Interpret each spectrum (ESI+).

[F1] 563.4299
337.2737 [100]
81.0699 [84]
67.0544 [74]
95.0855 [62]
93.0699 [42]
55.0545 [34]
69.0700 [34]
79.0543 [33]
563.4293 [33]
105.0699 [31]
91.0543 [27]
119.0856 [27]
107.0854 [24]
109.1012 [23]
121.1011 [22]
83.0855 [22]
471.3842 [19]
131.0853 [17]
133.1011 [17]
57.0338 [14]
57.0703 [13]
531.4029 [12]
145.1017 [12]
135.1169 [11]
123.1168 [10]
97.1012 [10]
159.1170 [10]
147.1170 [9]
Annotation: Best ion formula, uncertain: C34H59O6+. RT 3.2 min.
Peaks: 55.0545 C4H7+; 57.0338 C3H5O+; 57.0703 C4H9+; 67.0544 C5H7+; 69.0700 C5H9+; 79.0543 C6H7+; 81.0699 C6H9+; 83.0855 C6H11+; 91.0543 C7H7+; 93.0699 C7H9+; 95.0855 C7H11+; 97.1012 C7H13+; 105.0699 C8H9+; 107.0854 C8H11+; 109.1012 C8H13+; 119.0856 C9H11+; 121.1011 C9H13+; 123.1168 C9H15+; 131.0853 C10H11+; 133.1011 C10H13+; 135.1169 C10H15+; 145.1017 C11H13+; 147.1170 C11H15+; 159.1170 C12H15+; 337.2737 C21H37O3+; 471.3842 C31H51O3+; 531.4029 C33H55O5+; 563.4293 C34H59O6+ (precursor)

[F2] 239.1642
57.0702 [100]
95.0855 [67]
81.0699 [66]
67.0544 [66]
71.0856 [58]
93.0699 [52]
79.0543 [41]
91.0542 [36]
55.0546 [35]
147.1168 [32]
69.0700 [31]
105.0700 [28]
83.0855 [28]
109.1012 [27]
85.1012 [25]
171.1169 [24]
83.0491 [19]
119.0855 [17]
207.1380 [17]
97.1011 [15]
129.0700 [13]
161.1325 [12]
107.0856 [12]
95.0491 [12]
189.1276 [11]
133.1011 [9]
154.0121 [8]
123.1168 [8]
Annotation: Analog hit: FA 18:3;O | [M+H]+ | delta -56.0626 | -C4H8. So [M+H]+ of C14H22O3. The scaffold is a hypothesis. RT 3.2 min.
Peaks: 55.0546 C4H7+; 57.0702 C4H9+; 67.0544 C5H7+; 69.0700 C5H9+; 71.0856 C5H11+; 79.0543 C6H7+; 81.0699 C6H9+; 83.0491 C5H7O+; 83.0855 C6H11+; 85.1012 C6H13+; 91.0542 C7H7+; 93.0699 C7H9+; 95.0491 C6H7O+; 95.0855 C7H11+; 97.1011 C7H13+; 105.0700 C8H9+; 107.0856 C8H11+; 109.1012 C8H13+; 119.0855 C9H11+; 123.1168 C9H15+; 129.0700 C10H9+; 133.1011 C10H13+; 147.1168 C11H15+; 161.1325 C12H17+; 171.1169 C13H15+

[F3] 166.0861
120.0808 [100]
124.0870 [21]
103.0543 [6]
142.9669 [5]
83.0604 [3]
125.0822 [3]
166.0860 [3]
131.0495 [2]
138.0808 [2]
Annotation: Ion formula C9H12NO2+; adduct and structure open. RT 3.5 min.
Peaks: 103.0543 C8H7+; 120.0808 C8H10N+; 166.0860 C9H12NO2+ (precursor)

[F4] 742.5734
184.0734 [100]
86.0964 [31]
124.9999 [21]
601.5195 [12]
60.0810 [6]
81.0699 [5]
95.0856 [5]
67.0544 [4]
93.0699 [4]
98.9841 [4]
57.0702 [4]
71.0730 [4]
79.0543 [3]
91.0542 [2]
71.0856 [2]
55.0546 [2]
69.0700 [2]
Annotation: [M+H]+ of PC O-34:3, C42H80NO7P (rule-based lipid annotation). RT 3.6 min.
Peaks: 57.0702 C4H9+; 60.0810 C3H10N+; 67.0544 C5H7+; 81.0699 C6H9+; 86.0964 C5H12N+; 93.0699 C7H9+; 95.0856 C7H11+; 98.9841 H4O4P+; 124.9999 C2H6O4P+; 184.0734 C5H15NO4P+; 601.5195 C39H69O4+

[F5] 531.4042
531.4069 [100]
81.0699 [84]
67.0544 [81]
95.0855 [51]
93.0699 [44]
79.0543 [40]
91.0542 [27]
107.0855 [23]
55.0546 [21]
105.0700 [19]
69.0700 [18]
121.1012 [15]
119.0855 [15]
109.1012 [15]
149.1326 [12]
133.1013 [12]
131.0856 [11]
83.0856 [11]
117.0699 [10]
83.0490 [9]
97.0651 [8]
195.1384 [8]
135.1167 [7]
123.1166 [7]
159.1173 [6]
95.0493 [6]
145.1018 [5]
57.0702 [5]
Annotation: Ion formula C33H55O5+; adduct and structure open. RT 3.7 min.
Peaks: 55.0546 C4H7+; 57.0702 C4H9+; 67.0544 C5H7+; 69.0700 C5H9+; 79.0543 C6H7+; 81.0699 C6H9+; 83.0490 C5H7O+; 83.0856 C6H11+; 91.0542 C7H7+; 93.0699 C7H9+; 95.0493 C6H7O+; 95.0855 C7H11+; 97.0651 C6H9O+; 105.0700 C8H9+; 107.0855 C8H11+; 109.1012 C8H13+; 117.0699 C9H9+; 119.0855 C9H11+; 121.1012 C9H13+; 123.1166 C9H15+; 131.0856 C10H11+; 133.1013 C10H13+; 135.1167 C10H15+; 145.1018 C11H13+; 149.1326 C11H17+; 159.1173 C12H15+; 195.1384 C12H19O2+; 531.4069 C33H55O5+ (precursor)

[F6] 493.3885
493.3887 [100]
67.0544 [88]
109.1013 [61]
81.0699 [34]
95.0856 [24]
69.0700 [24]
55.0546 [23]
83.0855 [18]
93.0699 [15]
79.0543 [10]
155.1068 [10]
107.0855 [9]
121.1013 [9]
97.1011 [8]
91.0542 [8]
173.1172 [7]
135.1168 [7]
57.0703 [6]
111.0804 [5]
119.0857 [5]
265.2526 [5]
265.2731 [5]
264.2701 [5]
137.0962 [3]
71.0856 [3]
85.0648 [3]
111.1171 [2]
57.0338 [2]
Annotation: Ion formula C30H53O5+; adduct and structure open. RT 3.8 min.
Peaks: 55.0546 C4H7+; 57.0703 C4H9+; 67.0544 C5H7+; 69.0700 C5H9+; 79.0543 C6H7+; 81.0699 C6H9+; 83.0855 C6H11+; 91.0542 C7H7+; 93.0699 C7H9+; 95.0856 C7H11+; 97.1011 C7H13+; 107.0855 C8H11+; 109.1013 C8H13+; 111.0804 C7H11O+; 119.0857 C9H11+; 121.1013 C9H13+; 135.1168 C10H15+; 155.1068 C9H15O2+; 173.1172 C9H17O3+; 265.2526 C18H33O+; 493.3887 C30H53O5+ (precursor)

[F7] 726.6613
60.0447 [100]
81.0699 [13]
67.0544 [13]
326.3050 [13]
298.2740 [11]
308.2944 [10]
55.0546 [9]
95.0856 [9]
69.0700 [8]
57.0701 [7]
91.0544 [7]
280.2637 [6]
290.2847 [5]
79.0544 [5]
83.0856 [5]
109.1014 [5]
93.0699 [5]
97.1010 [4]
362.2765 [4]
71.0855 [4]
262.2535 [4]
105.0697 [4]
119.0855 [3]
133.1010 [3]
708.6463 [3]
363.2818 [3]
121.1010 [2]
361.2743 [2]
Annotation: Level 4: C44H88NO6+. RT 4.1 min.
Peaks: 55.0546 C4H7+; 57.0701 C4H9+; 67.0544 C5H7+; 69.0700 C5H9+; 79.0544 C6H7+; 81.0699 C6H9+; 83.0856 C6H11+; 91.0544 C7H7+; 93.0699 C7H9+; 95.0856 C7H11+; 97.1010 C7H13+; 109.1014 C8H13+; 280.2637 C18H34NO+; 290.2847 C20H36N+; 298.2740 C18H36NO2+; 308.2944 C20H38NO+; 326.3050 C20H40NO2+

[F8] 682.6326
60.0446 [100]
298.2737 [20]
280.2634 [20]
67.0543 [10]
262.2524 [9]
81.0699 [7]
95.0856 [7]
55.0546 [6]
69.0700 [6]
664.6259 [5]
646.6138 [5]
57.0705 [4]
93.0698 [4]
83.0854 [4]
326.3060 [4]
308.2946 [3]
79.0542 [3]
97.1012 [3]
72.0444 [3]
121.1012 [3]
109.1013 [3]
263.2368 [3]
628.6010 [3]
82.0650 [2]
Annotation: Ion formula C42H84NO5+; adduct and structure open. RT 4.1 min.
Peaks: 55.0546 C4H7+; 57.0705 C4H9+; 60.0446 C2H6NO+; 67.0543 C5H7+; 69.0700 C5H9+; 81.0699 C6H9+; 95.0856 C7H11+; 262.2524 C18H32N+; 280.2634 C18H34NO+; 298.2737 C18H36NO2+; 646.6138 C42H80NO3+; 664.6259 C42H82NO4+

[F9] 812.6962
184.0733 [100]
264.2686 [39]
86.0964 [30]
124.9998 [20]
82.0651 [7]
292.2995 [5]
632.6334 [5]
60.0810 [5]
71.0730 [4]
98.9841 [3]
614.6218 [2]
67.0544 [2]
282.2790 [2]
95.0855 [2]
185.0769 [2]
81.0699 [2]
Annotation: Fragments are those of a hexosylceramide. Mass fits HexCer 18:1;O2/24:0, C48H93NO8, as [M+H]+. RT 4.7 min.
Peaks: 82.0651 C5H8N+; 264.2686 C18H34N+; 292.2995 C20H38N+; 632.6334 C42H82NO2+

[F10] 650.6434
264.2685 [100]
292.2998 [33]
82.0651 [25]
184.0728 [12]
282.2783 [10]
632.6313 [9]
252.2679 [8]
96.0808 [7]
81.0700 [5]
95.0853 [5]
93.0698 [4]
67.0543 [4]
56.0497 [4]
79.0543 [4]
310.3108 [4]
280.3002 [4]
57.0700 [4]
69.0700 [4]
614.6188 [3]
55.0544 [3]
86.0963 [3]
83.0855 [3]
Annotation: Level 3: Cer 42:1;O2 | C42H83NO3 | [M+H]+. RT 5.5 min.
Peaks: 56.0497 C3H6N+; 67.0543 C5H7+; 81.0700 C6H9+; 82.0651 C5H8N+; 93.0698 C7H9+; 95.0853 C7H11+; 96.0808 C6H10N+; 252.2679 C17H34N+; 264.2685 C18H34N+; 282.2783 C18H36NO+; 292.2998 C20H38N+

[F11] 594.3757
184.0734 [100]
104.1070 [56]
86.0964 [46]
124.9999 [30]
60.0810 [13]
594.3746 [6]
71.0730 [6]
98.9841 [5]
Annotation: Ion formula C29H57NO9P+; adduct and structure open. Likely class: Glycerophospholipids. RT 5.7 min.
Peaks: 60.0810 C3H10N+; 86.0964 C5H12N+; 98.9841 H4O4P+; 104.1070 C5H14NO+; 124.9999 C2H6O4P+; 184.0734 C5H15NO4P+; 594.3746 C29H57NO9P+ (precursor)

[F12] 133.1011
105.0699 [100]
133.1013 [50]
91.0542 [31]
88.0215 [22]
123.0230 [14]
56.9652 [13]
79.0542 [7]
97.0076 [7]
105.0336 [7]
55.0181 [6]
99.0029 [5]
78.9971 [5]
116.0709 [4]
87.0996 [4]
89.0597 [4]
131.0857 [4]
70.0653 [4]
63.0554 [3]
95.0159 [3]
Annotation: Ion formula C10H13+; adduct and structure open. RT 7.5 min.
Peaks: 79.0542 C6H7+; 91.0542 C7H7+; 105.0699 C8H9+; 133.1013 C10H13+ (precursor)

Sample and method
Organism: Mus musculus
Mass spectrometer: Q Exactive
Preparation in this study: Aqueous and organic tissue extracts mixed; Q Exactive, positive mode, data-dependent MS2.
Material: oesophagus tissue
Method: Q Exactive, positive mode, ddMS2
Extract: aqueous and organic extracts mixed
Title: Mice GIMap Oesophagus Positive
